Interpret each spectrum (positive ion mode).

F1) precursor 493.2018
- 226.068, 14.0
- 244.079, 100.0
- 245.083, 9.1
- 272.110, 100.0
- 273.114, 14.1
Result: Unknown. tR 25 s.

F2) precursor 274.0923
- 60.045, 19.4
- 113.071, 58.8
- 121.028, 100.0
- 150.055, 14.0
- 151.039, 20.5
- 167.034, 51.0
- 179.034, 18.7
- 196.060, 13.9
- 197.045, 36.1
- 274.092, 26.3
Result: The ion is C11H16NO7+. Likely class: Organooxygen compounds. (p = 1.00). tR 20 s.
Peaks: 60.045 C2H6NO+; 121.028 C7H5O2+; 150.055 C8H8NO2+; 151.039 C8H7O3+; 167.034 C8H7O4+; 179.034 C9H7O4+ (C2H9NO3 lost); 196.060 C9H10NO4+ (C2H6O3 lost); 197.045 C9H9O5+ (C2H7NO2 lost); 274.092 C11H16NO7+ precursor

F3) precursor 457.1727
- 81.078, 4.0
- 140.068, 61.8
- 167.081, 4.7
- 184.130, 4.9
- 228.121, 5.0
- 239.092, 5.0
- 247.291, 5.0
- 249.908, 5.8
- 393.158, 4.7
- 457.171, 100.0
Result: No annotation. tR 39 s.

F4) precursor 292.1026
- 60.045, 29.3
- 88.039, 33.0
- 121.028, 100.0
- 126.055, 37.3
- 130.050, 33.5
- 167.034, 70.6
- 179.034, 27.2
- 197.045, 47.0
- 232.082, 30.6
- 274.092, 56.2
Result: The ion is C11H18NO8+. (p = 1.00). tR 21 s.
Peaks: 60.045 C2H6NO+; 88.039 C3H6NO2+; 121.028 C7H5O2+; 126.055 C6H8NO2+; 130.050 C5H8NO3+; 167.034 C8H7O4+; 179.034 C9H7O4+; 197.045 C9H9O5+ (C2H9NO3 lost); 232.082 C9H14NO6+ (C2H4O2 lost); 274.092 C11H16NO7+ (H2O lost)

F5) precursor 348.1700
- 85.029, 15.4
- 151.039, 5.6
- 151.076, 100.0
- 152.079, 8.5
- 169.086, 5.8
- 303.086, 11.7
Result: Not annotated. tR 70 s.

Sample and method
Organism or sample type: Homo sapiens
Mass spectrometer: Q Exactive
Material: feces
Method: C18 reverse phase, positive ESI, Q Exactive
Extract: ethanol-water (9:1)
Time: day 2
